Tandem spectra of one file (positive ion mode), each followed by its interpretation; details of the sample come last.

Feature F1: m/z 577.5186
93.070   45 [C7H9+]
95.085   406 [C7H11+]
96.089   31
97.101   171 [C7H13+]
107.086   47 [C8H11+]
109.101   272 [C8H13+]
111.117   80 [C8H15+]
121.101   152 [C9H13+]
123.117   147 [C9H15+]
125.133   26 [C9H17+]
135.117   166 [C10H15+]
137.133   70 [C10H17+]
149.133   87 [C11H17+]
151.148   47 [C11H19+]
163.148   37 [C12H19+]
165.164   41 [C12H21+]
221.227   24 [C16H29+]
239.238   124 [C16H31O+]
247.243   80 [C18H31+]
265.253   168 [C18H33O+]
266.257   25
577.519   999 [C37H69O4+ precursor]
Annotation: Composition C37H69O4+; not identified further. Class: Glycerolipids. (p = 1.00). Elutes at 27.7 min.

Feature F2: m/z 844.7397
91.054   118 [C7H7+]
95.085   325 [C7H11+]
105.070   103 [C8H9+]
109.101   238 [C8H13+]
119.086   137 [C9H11+]
121.101   175 [C9H13+]
123.117   129 [C9H15+]
133.101   148 [C10H13+]
135.117   124 [C10H15+]
203.180   237 [C15H23+]
211.206   102 [C14H27O+]
239.238   164 [C16H31O+]
269.227   128 [C20H29+]
285.243   223 [C17H33O3+]
313.275   347 [C19H37O3+]
523.473   999 [C33H63O4+]
545.457   180 [C35H61O4+]
551.505   152 [C35H67O4+]
571.474   525 [C37H63O4+]
575.505   141 [C37H67O4+]
577.520   490 [C37H69O4+]
599.504   168 [C39H67O4+]
Annotation: Lipid: TG 50:4 (C53H94O6, [M+NH4]+). Only the total of carbons and double bonds is known. Elutes at 27.2 min.

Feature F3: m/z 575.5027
93.070   69 [C7H9+]
95.085   440 [C7H11+]
97.101   106 [C7H13+]
107.086   70 [C8H11+]
109.101   296 [C8H13+]
111.117   38 [C8H15+]
119.086   31 [C9H11+]
121.101   122 [C9H13+]
123.117   199 [C9H15+]
133.102   57 [C10H13+]
135.117   107 [C10H15+]
137.133   103 [C10H17+]
147.117   50 [C11H15+]
149.133   70 [C11H17+]
151.148   53 [C11H19+]
161.133   57 [C12H17+]
163.149   59 [C12H19+]
175.149   52 [C13H19+]
239.238   115 [C16H31O+]
245.227   60 [C18H29+]
263.238   180 [C18H31O+]
575.505   999 [C37H67O4+ precursor]
Annotation: Ion C37H67O4+, likely [M+H-H2O]+ of C37H68O5; structure open. (p = 0.95). Elutes at 27.4 min.

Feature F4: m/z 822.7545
95.086   154 [C7H11+]
97.101   59 [C7H13+]
109.101   111 [C8H13+]
111.116   32
116.997   21
121.102   37
123.117   59 [C9H15+]
127.856   23
135.117   25
137.133   37
149.132   29
176.815   22
211.207   71 [C14H27O+]
239.238   84 [C16H31O+]
265.253   65 [C18H33O+]
523.473   503 [C33H63O4+]
526.799   22
549.489   999 [C35H65O4+]
551.504   232 [C35H67O4+]
577.520   444 [C37H69O4+]
597.852   23
618.833   23
Annotation: Level 3: TG 48:1 | C51H96O6 | [M+NH4]+. Sum composition; the individual chains are not resolved. Elutes at 27.7 min.

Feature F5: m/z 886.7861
563.540   43 [C37H71O3+]
575.527   38
577.540   25
587.527   289 [C35H71O6+]
589.521   465 [C38H69O4+]
591.516   128
599.521   324
601.513   244
603.570   40 [C40H75O3+]
606.655   20
613.525   70
615.544   23
627.521   28
851.794   104
869.113   80
869.784   999 [C56H103NO5+•]
870.409   20
Annotation: Composition C56H104NO6+; not identified further. Class: Glycerolipids. (p = 0.95). Elutes at 27.7 min.

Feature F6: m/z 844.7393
93.070   169 [C7H9+]
95.085   327 [C7H11+]
97.101   114 [C7H13+]
107.086   137 [C8H11+]
109.101   201 [C8H13+]
121.101   294 [C9H13+]
123.117   142 [C9H15+]
135.117   208 [C10H15+]
149.133   123 [C11H17+]
163.149   183 [C12H19+]
237.222   109 [C16H29O+]
243.211   166 [C18H27+]
261.222   145 [C18H29O+]
311.259   176 [C19H35O3+]
313.275   213 [C19H37O3+]
545.458   204 [C35H61O4+]
547.474   330 [C35H63O4+]
549.489   999 [C35H65O4+]
571.474   518 [C37H63O4+]
573.489   458 [C37H65O4+]
575.505   201 [C37H67O4+]
599.505   166 [C39H67O4+]
Annotation: triacylglycerol; TG 50:4; C53H94O6; [M+NH4]+. Elutes at 27.0 min.

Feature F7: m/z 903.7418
95.085   9 [C7H11+]
109.101   11 [C8H13+]
121.101   8 [C9H13+]
123.117   7
135.117   6
263.237   11 [C18H31O+]
265.252   11 [C18H33O+]
303.230   10 [C18H32NaO2+]
575.504   7
597.489   6
599.505   95 [C39H67O4+]
601.520   137 [C39H69O4+]
602.522   7
603.535   14
621.487   133
623.503   170
624.504   10
625.520   21
646.491   14
647.500   8 [C41H68NaO4+]
903.744   999 [C57H100NaO6+ precursor]
Annotation: Ion C57H100NaO6+, likely [M+Na]+ of C57H100O6; structure open. (p = 0.99). Elutes at 27.4 min.

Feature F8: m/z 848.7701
95.085   147 [C7H11+]
97.101   72 [C7H13+]
109.101   100 [C8H13+]
111.117   48 [C8H15+]
121.101   83 [C9H13+]
123.117   58 [C9H15+]
135.117   104 [C10H15+]
137.133   43 [C10H17+]
237.222   98 [C16H29O+]
239.236   86
265.253   137 [C18H33O+]
304.943   26
313.277   35
464.290   26
549.488   999 [C35H65O4+]
575.505   589 [C37H67O4+]
577.521   535 [C37H69O4+]
603.536   144 [C39H71O4+]
688.432   25
709.801   27
763.707   27
815.546   28
Annotation: triacylglycerol; TG 50:2; C53H98O6; [M+NH4]+. Elutes at 27.6 min.

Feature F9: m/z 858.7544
95.085   235 [C7H11+]
97.101   83 [C7H13+]
109.101   170 [C8H13+]
121.101   89 [C9H13+]
123.117   111 [C9H15+]
133.102   50 [C10H13+]
135.117   110 [C10H15+]
149.133   50 [C11H17+]
151.149   50 [C11H19+]
161.132   58 [C12H17+]
163.149   47 [C12H19+]
225.222   54 [C15H29O+]
263.237   179 [C18H31O+]
337.273   49 [C21H37O3+]
559.476   55
561.489   999 [C36H65O4+]
562.487   48
573.487   166 [C37H65O4+]
587.507   153 [C38H67O4+]
599.504   429 [C39H67O4+]
600.500   53 [C38H66NO4+]
842.729   61
Annotation: [M+NH4]+ of TG 51:4, C54H96O6 (rule-based lipid annotation). Only the total of carbons and double bonds is known. Elutes at 27.1 min.

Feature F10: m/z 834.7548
95.085   396 [C7H11+]
97.101   178 [C7H13+]
109.101   283 [C8H13+]
111.117   109 [C8H15+]
121.101   183 [C9H13+]
123.117   201 [C9H15+]
135.117   213 [C10H15+]
137.133   130 [C10H17+]
149.133   97 [C11H17+]
237.222   166 [C16H29O+]
239.237   111 [C16H31O+]
251.238   103 [C17H31O+]
265.253   156 [C18H33O+]
535.473   999 [C34H63O4+]
537.489   582 [C34H65O4+]
547.473   129 [C35H63O4+]
549.489   710 [C35H65O4+]
561.489   986 [C36H65O4+]
563.505   921 [C36H67O4+]
575.505   839 [C37H67O4+]
577.521   121 [C37H69O4+]
589.520   311 [C38H69O4+]
Annotation: triacylglycerol; TG 49:2; C52H96O6; [M+NH4]+. Only the total of carbons and double bonds is known. Elutes at 27.5 min.

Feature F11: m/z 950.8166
91.054   332 [C7H7+]
93.070   339 [C7H9+]
95.086   788 [C7H11+]
105.070   297 [C8H9+]
107.086   308 [C8H11+]
109.101   518 [C8H13+]
119.086   355 [C9H11+]
121.101   555 [C9H13+]
123.117   286 [C9H15+]
131.086   334 [C10H11+]
133.102   392 [C10H13+]
135.117   465 [C10H15+]
203.180   258 [C15H23+]
265.253   389 [C18H33O+]
339.290   300 [C21H39O3+]
601.521   916 [C39H69O4+]
602.524   357
603.536   380 [C39H71O4+]
651.537   999 [C43H71O4+]
652.540   471
653.552   682 [C43H73O4+]
654.556   333
Annotation: Lipid: TG 58:7 (C61H104O6, [M+NH4]+). Only the total of carbons and double bonds is known. Elutes at 27.6 min.

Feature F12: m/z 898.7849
93.070   44 [C7H9+]
95.085   200 [C7H11+]
97.101   36
107.085   47 [C8H11+]
109.101   137 [C8H13+]
121.101   85 [C9H13+]
123.117   64 [C9H15+]
135.117   82 [C10H15+]
137.133   36
147.117   35
149.133   61 [C11H17+]
161.133   39
163.149   46 [C12H19+]
175.149   44 [C13H19+]
245.227   45 [C18H29+]
263.238   170 [C18H31O+]
265.253   91 [C18H33O+]
337.276   36
339.290   38
599.505   556 [C39H67O4+]
601.520   999 [C39H69O4+]
603.536   56 [C39H71O4+]
Annotation: Level 3: TG 54:5 | C57H100O6 | [M+NH4]+. Sum composition; the individual chains are not resolved. Elutes at 27.4 min.

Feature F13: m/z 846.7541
95.085   143 [C7H11+]
97.101   79 [C7H13+]
107.086   38
109.101   98 [C8H13+]
111.117   39
121.101   110 [C9H13+]
123.117   71 [C9H15+]
135.117   128 [C10H15+]
137.133   46 [C10H17+]
149.133   53 [C11H17+]
219.211   42 [C16H27+]
237.222   154 [C16H29O+]
247.242   32
265.253   106 [C18H33O+]
311.259   36
339.291   34
547.473   769 [C35H63O4+]
549.488   190 [C35H65O4+]
573.489   85 [C37H65O4+]
575.504   999 [C37H67O4+]
601.521   102 [C39H69O4+]
603.531   53
Annotation: [M+NH4]+ of TG 50:3, C53H96O6 (rule-based lipid annotation). Sum composition; the individual chains are not resolved. Elutes at 27.2 min.

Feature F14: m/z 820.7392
92.089   51
95.085   137 [C7H11+]
109.101   110 [C8H13+]
111.116   68
121.101   109 [C9H13+]
123.117   71 [C9H15+]
126.090   51
135.117   92 [C10H15+]
137.133   97 [C10H17+]
237.222   186 [C16H29O+]
342.690   47
453.290   47
521.458   859 [C33H61O4+]
547.475   424 [C35H63O4+]
549.488   999 [C35H65O4+]
553.550   48
575.505   340 [C37H67O4+]
577.509   63
589.280   52
603.539   120
657.013   50
792.009   51
Annotation: Lipid: TG 48:2 (C51H94O6, [M+NH4]+). Sum composition; the individual chains are not resolved. Elutes at 27.2 min.

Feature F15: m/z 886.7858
93.069   39
95.085   214 [C7H11+]
97.101   101 [C7H13+]
109.101   125 [C8H13+]
111.117   45 [C8H15+]
121.101   144 [C9H13+]
123.117   92 [C9H15+]
134.083   32
135.117   137 [C10H15+]
137.133   45 [C10H17+]
149.133   48 [C11H17+]
163.148   89 [C12H19+]
245.227   46 [C18H29+]
251.238   79 [C17H31O+]
263.238   132 [C18H31O+]
265.253   111 [C18H33O+]
319.267   37
587.504   593 [C38H67O4+]
589.521   999 [C38H69O4+]
599.507   171 [C39H67O4+]
601.520   569 [C39H69O4+]
679.238   34
Annotation: triacylglycerol; TG 53:4; C56H100O6; [M+NH4]+. Sum composition; the individual chains are not resolved. Elutes at 27.5 min.

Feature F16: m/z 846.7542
95.085   263 [C7H11+]
97.101   80 [C7H13+]
107.086   51 [C8H11+]
109.101   188 [C8H13+]
121.101   130 [C9H13+]
123.117   139 [C9H15+]
135.117   131 [C10H15+]
137.133   85 [C10H17+]
149.133   76 [C11H17+]
219.211   63 [C16H27+]
237.222   112 [C16H29O+]
239.237   103 [C16H31O+]
263.237   133 [C18H31O+]
265.253   60 [C18H33O+]
313.274   76 [C19H37O3+]
547.473   380 [C35H63O4+]
549.488   999 [C35H65O4+]
551.505   138 [C35H67O4+]
573.488   845 [C37H65O4+]
575.504   718 [C37H67O4+]
577.519   60 [C37H69O4+]
601.520   271 [C39H69O4+]
Annotation: triacylglycerol; TG 50:3; C53H96O6; [M+NH4]+. Only the total of carbons and double bonds is known. Elutes at 27.4 min.

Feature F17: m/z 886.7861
93.070   60 [C7H9+]
95.086   227 [C7H11+]
97.101   77 [C7H13+]
107.086   56 [C8H11+]
109.101   171 [C8H13+]
121.101   114 [C9H13+]
123.117   111 [C9H15+]
135.117   114 [C10H15+]
137.133   60 [C10H17+]
149.133   74 [C11H17+]
263.238   138 [C18H31O+]
265.253   71 [C18H33O+]
339.290   55 [C21H39O3+]
563.505   62 [C36H67O4+]
575.504   61 [C37H67O4+]
587.505   368 [C38H67O4+]
589.521   999 [C38H69O4+]
591.537   138 [C38H71O4+]
599.506   430 [C39H67O4+]
601.521   267 [C39H69O4+]
606.620   53 [C40H80NO2+]
613.520   77 [C40H69O4+]
Annotation: Lipid: TG 53:4 (C56H100O6, [M+NH4]+). Elutes at 27.7 min.

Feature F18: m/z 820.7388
95.085   241 [C7H11+]
97.101   77 [C7H13+]
109.101   183 [C8H13+]
111.117   60 [C8H15+]
121.101   84 [C9H13+]
123.117   145 [C9H15+]
135.117   68 [C10H15+]
137.133   89 [C10H17+]
149.133   49 [C11H17+]
211.206   119 [C14H27O+]
237.222   45 [C16H29O+]
239.238   112 [C16H31O+]
245.226   43 [C18H29+]
263.238   113 [C18H31O+]
313.274   76 [C19H37O3+]
521.458   261 [C33H61O4+]
523.473   965 [C33H63O4+]
547.474   999 [C35H63O4+]
549.489   290 [C35H65O4+]
575.504   816 [C37H67O4+]
577.520   104 [C37H69O4+]
603.536   48 [C39H71O4+]
Annotation: Level 3: TG 48:2 | C51H94O6 | [M+NH4]+. Only the total of carbons and double bonds is known. Elutes at 27.3 min.

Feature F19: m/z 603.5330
93.070   225 [C7H9+]
95.086   910 [C7H11+]
96.089   133
97.101   356 [C7H13+]
107.086   210 [C8H11+]
109.101   607 [C8H13+]
110.105   107
111.117   183 [C8H15+]
121.101   563 [C9H13+]
122.105   90
123.117   303 [C9H15+]
135.117   540 [C10H15+]
137.133   145 [C10H17+]
149.133   281 [C11H17+]
151.149   112 [C11H19+]
163.149   154 [C12H19+]
165.164   89 [C12H21+]
247.243   215 [C18H31+]
263.238   113 [C18H31O+]
264.241   108
265.254   363 [C18H33O+]
603.533   999 [C39H71O4+ precursor]
Annotation: Composition C39H71O4+; not identified further. Class: Glycerolipids. (p = 1.00). Elutes at 27.8 min.

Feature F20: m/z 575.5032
93.070   71 [C7H9+]
95.085   400 [C7H11+]
97.101   129 [C7H13+]
107.086   63 [C8H11+]
109.101   270 [C8H13+]
111.117   58 [C8H15+]
121.101   171 [C9H13+]
123.117   184 [C9H15+]
133.101   41 [C10H13+]
135.117   165 [C10H15+]
137.133   102 [C10H17+]
147.117   40 [C11H15+]
149.133   99 [C11H17+]
151.149   51 [C11H19+]
161.133   45 [C12H17+]
163.148   56 [C12H19+]
237.222   56 [C16H29O+]
239.238   85 [C16H31O+]
245.227   47 [C18H29+]
263.237   144 [C18H31O+]
265.253   62 [C18H33O+]
575.504   999 [C37H67O4+ precursor]
Annotation: Composition C37H67O4+; not identified further. (p = 0.99). Elutes at 27.7 min.

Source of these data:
Acquired on: LTQ Velos ETD
Sample: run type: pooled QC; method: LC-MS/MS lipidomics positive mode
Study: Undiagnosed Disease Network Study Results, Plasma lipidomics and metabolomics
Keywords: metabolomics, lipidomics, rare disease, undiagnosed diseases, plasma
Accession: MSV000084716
